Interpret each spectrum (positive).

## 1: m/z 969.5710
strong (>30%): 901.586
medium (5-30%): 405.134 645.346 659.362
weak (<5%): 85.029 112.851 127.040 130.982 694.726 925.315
Not annotated. Eluted at 6.7 min.

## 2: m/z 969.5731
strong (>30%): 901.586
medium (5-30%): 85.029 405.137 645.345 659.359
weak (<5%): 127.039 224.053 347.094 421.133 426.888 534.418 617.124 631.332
Not annotated. Eluted at 6.7 min.

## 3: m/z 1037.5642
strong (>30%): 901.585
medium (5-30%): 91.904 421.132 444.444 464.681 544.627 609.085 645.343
Not annotated. Eluted at 6.8 min.

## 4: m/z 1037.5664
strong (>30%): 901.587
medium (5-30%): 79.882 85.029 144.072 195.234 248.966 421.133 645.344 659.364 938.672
Not annotated. Eluted at 6.8 min.

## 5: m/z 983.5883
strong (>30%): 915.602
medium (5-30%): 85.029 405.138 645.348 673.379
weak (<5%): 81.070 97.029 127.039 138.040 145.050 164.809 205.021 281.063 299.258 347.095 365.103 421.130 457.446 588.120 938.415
No annotation. Eluted at 7.0 min.

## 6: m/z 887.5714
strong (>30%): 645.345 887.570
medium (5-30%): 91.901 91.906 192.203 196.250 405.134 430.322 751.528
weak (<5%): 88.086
Not annotated. Eluted at 7.0 min.

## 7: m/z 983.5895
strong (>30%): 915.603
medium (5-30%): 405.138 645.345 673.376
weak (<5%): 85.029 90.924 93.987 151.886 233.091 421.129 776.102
Unassigned. Eluted at 7.1 min.

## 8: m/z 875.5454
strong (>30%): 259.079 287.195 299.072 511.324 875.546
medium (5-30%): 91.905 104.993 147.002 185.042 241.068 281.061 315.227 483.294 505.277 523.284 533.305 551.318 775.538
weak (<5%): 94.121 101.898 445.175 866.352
Unassigned. Eluted at 7.1 min.

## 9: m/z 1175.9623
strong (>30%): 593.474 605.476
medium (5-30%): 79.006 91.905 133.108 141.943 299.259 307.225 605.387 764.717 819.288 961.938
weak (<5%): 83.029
No annotation. Eluted at 7.2 min.

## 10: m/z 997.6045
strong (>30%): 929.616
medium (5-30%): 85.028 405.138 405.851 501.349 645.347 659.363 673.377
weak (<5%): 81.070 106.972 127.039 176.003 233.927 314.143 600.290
No annotation. Eluted at 7.2 min.

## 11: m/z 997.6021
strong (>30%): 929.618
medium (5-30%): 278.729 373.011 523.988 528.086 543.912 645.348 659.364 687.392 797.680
No confident match or formula. Eluted at 7.4 min.

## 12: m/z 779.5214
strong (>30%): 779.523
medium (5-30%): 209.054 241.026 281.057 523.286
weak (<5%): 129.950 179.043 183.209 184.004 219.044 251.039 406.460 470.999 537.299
Not annotated. Eluted at 7.4 min.

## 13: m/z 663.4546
strong (>30%): 383.141 [C22H24O4P+] 439.204 [C26H32O4P+] 495.267 [C30H40O4P+] 551.329 [C34H48O4P+] 607.392 [C38H56O4P+]
medium (5-30%): 327.078 663.453 [precursor]
weak (<5%): 147.117 251.048 307.110
Tris(2,4-di-tert-butylphenyl)phosphate, C42H63O4P, [M+H]+, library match (level 2). SMILES c1(OP(=O)(Oc2ccc(C(C)(C)C)cc2C(C)(C)C)Oc2ccc(C(C)(C)C)cc2C(C)(C)C)ccc(C(C)(C)C)cc1C(C)(C)C. Belongs to Organic acids and derivatives > Organic phosphoric acids and derivatives. Eluted at 7.6 min.

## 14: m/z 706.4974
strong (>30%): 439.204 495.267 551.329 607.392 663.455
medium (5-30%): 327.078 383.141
No confident match or formula. Eluted at 7.6 min.

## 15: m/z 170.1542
strong (>30%): 128.144 [C8H18N+] 170.154 [precursor]
medium (5-30%): 111.117 [C8H15+]
weak (<5%): 111.092
C10H20NO+; most likely C10H19NO as [M+H]+. No structure assigned. Eluted at 7.7 min.
Candidates for C10H19NO [M+H]+, with the chance of each: N-oct-7-enylacetamide, C=CCCCCCCNC(C)=O, p=0.30; other, p=0.70

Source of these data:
Organism or sample type: Bacillus subtilis
Mass spectrometer: Q Exactive
Title: Bacillus-Fungus interaction IV
